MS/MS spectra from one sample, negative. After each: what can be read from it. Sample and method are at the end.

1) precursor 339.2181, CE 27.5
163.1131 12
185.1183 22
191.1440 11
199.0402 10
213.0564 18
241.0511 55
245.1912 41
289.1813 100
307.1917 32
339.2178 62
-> Ion C19H31O5-, likely [M-H]- of C19H32O5; structure open.
Peak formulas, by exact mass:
163.1131 C11H15O-
185.1183 C10H17O3-
191.1440 C13H19O-
245.1912 C17H25O- (C2H6O4 lost)
289.1813 C18H25O3- (CH6O2 lost)
307.1917 C18H27O4- (CH4O lost)
339.2178 C19H31O5- precursor
Candidates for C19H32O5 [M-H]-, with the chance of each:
CCCCCC(C=CC1C(O)CC(=O)C1CCCCC(=O)O)OC 7%
CCC=CCC(O)C=CC(=O)C(CCCCCCCC(=O)O)OC (in silico) 3%
something else 90%

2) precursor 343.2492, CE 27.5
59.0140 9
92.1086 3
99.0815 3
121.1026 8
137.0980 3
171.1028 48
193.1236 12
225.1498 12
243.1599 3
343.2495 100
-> Ion C19H35O5-, likely [M-H]- of C19H36O5; structure open.
Peak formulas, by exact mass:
59.0140 C2H3O2-
99.0815 C6H11O-
121.1026 C9H13-
137.0980 C9H13O-
171.1028 C9H15O3-
225.1498 C13H21O3-
243.1599 C13H23O4-
343.2495 C19H35O5- precursor
Candidates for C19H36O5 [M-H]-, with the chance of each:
9,13-dihydroxy-12-methoxyoctadec-10-enoic acid, CCCCCC(O)C(C=CC(O)CCCCCCCC(=O)O)OC 30%
9,13-dihydroxy-10-methoxyoctadec-11-enoic acid, CCCCCC(O)C=CC(OC)C(O)CCCCCCCC(=O)O 5%
12,13-dihydroxy-11-methoxy-9-octadecenoic acid, CCCCCC(O)C(O)C(C=CCCCCCCCC(=O)O)OC 4%
something else 61%

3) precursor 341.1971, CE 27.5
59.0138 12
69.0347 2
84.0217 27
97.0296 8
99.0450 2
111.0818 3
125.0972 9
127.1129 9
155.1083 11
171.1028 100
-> Ion C18H29O6-, likely [M-H]- of C18H30O6; structure open.
Peak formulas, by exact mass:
59.0138 C2H3O2-
97.0296 C5H5O2-
125.0972 C8H13O-
127.1129 C8H15O-
155.1083 C9H15O2-
171.1028 C9H15O3-

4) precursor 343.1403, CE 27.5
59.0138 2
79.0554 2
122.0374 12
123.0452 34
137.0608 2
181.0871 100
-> Ion C16H23O8-, likely [M-H]- of C16H24O8; structure open.
Peak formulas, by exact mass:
122.0374 C7H6O2-•
123.0452 C7H7O2-
181.0871 C10H13O3-
Candidates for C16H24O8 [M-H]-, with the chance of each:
CC(O)CCc1ccc(OC2OC(CO)C(O)C(O)C2O)c(O)c1 (in silico) 9%
CC(O)CCc1ccc(O)c(OC2OC(CO)C(O)C(O)C2O)c1 (in silico) 8%
something else 83%

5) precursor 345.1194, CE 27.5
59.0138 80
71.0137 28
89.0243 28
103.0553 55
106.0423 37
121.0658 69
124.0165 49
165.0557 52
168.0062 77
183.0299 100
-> Ion C15H21O9-, likely [M-H]- of C15H22O9; structure open.
Peak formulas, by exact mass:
59.0138 C2H3O2-
71.0137 C3H3O2-
89.0243 C3H5O3-
103.0553 C8H7-
106.0423 C7H6O-•
121.0658 C8H9O-
124.0165 C6H4O3-•
165.0557 C9H9O3-
168.0062 C7H4O5-•
183.0299 C8H7O5-
Candidates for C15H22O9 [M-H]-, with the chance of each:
aucubin, OCC1=CC(O)C2C=COC(OC3OC(CO)C(O)C(O)C3O)C12 21%
8-epi-Grandifloric acid, O=C(O)C1CCC2C=COC(OC3OC(CO)C(O)C(O)C3O)C21 12%
something else 67%

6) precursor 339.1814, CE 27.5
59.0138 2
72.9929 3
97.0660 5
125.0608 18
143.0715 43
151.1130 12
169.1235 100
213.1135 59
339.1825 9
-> Ion C18H27O6-, likely [M-H]- of C18H28O6; structure open.
Peak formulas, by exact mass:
97.0660 C6H9O-
125.0608 C7H9O2-
143.0715 C7H11O3-
151.1130 C10H15O-
169.1235 C10H17O2-
213.1135 C11H17O4-
339.1825 C18H27O6- precursor

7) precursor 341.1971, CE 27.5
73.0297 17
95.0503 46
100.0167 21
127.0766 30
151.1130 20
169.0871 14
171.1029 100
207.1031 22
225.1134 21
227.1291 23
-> Ion C18H29O6-, likely [M-H]- of C18H30O6; structure open.
Peak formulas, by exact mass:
73.0297 C3H5O2-
95.0503 C6H7O-
127.0766 C7H11O2-
151.1130 C10H15O-
169.0871 C9H13O3-
171.1029 C9H15O3-
207.1031 C12H15O3-
225.1134 C12H17O4-
227.1291 C12H19O4-

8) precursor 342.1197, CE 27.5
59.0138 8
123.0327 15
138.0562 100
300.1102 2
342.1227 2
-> Ion C15H20NO8-, likely [M-H]- of C15H21NO8; structure open.
Peak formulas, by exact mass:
59.0138 C2H3O2-
123.0327 C6H5NO2-•
138.0562 C7H8NO2-
342.1227 C15H20NO8- precursor

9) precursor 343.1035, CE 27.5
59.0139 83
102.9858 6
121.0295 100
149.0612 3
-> Ion C15H19O9-, likely [M-H]- of C15H20O9; structure open.
Peak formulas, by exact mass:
59.0139 C2H3O2-
121.0295 C7H5O2-

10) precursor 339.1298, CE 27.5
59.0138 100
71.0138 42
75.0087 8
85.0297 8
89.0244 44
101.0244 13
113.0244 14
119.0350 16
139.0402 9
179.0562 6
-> The ion is C13H23O10-.
Peak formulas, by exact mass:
59.0138 C2H3O2-
71.0138 C3H3O2-
75.0087 C2H3O3-
85.0297 C4H5O2-
89.0244 C3H5O3-
101.0244 C4H5O3-
113.0244 C5H5O3-
119.0350 C4H7O4-
139.0402 C7H7O3-
179.0562 C6H11O6-

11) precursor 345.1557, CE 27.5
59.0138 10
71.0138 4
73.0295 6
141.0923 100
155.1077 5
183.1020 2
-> Tentative composition C16H25O8-.
Peak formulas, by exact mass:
59.0138 C2H3O2-
71.0138 C3H3O2-
73.0295 C3H5O2-
141.0923 C8H13O2-
155.1077 C9H15O2-

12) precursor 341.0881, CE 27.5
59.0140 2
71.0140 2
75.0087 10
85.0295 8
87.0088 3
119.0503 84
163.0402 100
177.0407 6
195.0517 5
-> Ion C15H17O9-, likely [M-H]- of C15H18O9; structure open. Class: Cinnamic acids and derivatives.
Peak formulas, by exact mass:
75.0087 C2H3O3-
85.0295 C4H5O2-
119.0503 C8H7O-
163.0402 C9H7O3-
177.0407 C6H9O6-
195.0517 C6H11O7-

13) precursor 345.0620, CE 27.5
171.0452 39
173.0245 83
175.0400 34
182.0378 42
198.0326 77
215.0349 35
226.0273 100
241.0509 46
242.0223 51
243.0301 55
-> The ion is C17H13O8-.
Peak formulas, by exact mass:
171.0452 C11H7O2-
175.0400 C10H7O3-
215.0349 C12H7O4-
241.0509 C14H9O4-
243.0301 C13H7O5-

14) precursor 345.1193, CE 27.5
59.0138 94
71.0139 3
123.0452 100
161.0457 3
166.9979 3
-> The ion is C15H21O9-.
Peak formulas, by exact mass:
59.0138 C2H3O2-
123.0452 C7H7O2-

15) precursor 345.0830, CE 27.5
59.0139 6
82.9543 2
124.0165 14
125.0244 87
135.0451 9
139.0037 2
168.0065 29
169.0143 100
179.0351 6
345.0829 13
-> Ion C14H17O10-, likely [M-H]- of C14H18O10; structure open.
Peak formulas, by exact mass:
59.0139 C2H3O2-
124.0165 C6H4O3-•
125.0244 C6H5O3-
135.0451 C8H7O2-
168.0065 C7H4O5-•
169.0143 C7H5O5-
179.0351 C9H7O4-
345.0829 C14H17O10- precursor
Candidates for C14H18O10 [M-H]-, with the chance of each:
methyl 6-O-galloyl-beta-d-glucopyranoside, COC1OC(COC(=O)c2cc(O)c(O)c(O)c2)C(O)C(O)C1O 30%
O=C(OCC1OC(CO)C(O)C(O)C1O)c1cc(O)c(O)c(O)c1 15%
COC1C(O)OC(COC(=O)c2cc(O)c(O)c(O)c2)C(O)C1O 11%
COC1OC(CO)C(O)C(OC(=O)c2cc(O)c(O)c(O)c2)C1O 4%
something else 40%

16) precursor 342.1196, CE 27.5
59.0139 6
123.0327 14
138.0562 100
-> Ion C15H20NO8-, likely [M-H]- of C15H21NO8; structure open.
Peak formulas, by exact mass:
59.0139 C2H3O2-
123.0327 C6H5NO2-•
138.0562 C7H8NO2-

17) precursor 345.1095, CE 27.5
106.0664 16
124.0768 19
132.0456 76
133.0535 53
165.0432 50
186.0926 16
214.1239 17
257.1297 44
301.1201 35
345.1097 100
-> Ion C17H17N2O6-, likely [M-H]- of C17H18N2O6; structure open.
Peak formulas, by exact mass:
106.0664 C7H8N-
124.0768 C7H10NO-
132.0456 C8H6NO-
133.0535 C8H7NO-•
165.0432 C8H7NO3-•
186.0926 C12H12NO-
214.1239 C14H16NO-
257.1297 C15H17N2O2- (C2O4 lost)
301.1201 C16H17N2O4- (CO2 lost)
345.1097 C17H17N2O6- precursor

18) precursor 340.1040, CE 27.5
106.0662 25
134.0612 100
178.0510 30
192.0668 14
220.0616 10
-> Ion C15H18NO8-, likely [M-H]- of C15H19NO8; structure open.
Peak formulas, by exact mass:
106.0662 C7H8N-
134.0612 C8H8NO-
178.0510 C9H8NO3-
192.0668 C10H10NO3-
220.0616 C11H10NO4-
Candidates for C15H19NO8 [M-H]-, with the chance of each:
O=C(C=Cc1ccc(OC2OC(CO)C(O)C(O)C2O)cc1)NO 46%
something else 54%

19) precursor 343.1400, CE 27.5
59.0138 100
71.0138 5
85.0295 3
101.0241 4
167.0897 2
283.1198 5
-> Ion C16H23O8-, likely [M-H]- of C16H24O8; structure open.
Peak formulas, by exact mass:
59.0138 C2H3O2-
71.0138 C3H3O2-
283.1198 C14H19O6- (C2H4O2 lost)

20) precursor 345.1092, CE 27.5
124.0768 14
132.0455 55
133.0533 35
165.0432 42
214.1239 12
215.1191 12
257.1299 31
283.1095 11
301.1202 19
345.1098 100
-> Ion C17H17N2O6-, likely [M-H]- of C17H18N2O6; structure open.
Peak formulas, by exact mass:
124.0768 C7H10NO-
132.0455 C8H6NO-
133.0533 C8H7NO-•
165.0432 C8H7NO3-•
214.1239 C14H16NO-
215.1191 C13H15N2O-
257.1299 C15H17N2O2- (C2O4 lost)
283.1095 C16H15N2O3- (CH2O3 lost)
301.1202 C16H17N2O4- (CO2 lost)
345.1098 C17H17N2O6- precursor

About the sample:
Source given for the study: Alsophila spinulosa
Mass spectrometer: Q Exactive
Project: Reference metabolome of Alsophila spinulosa, several tissues, redundant spectra removed
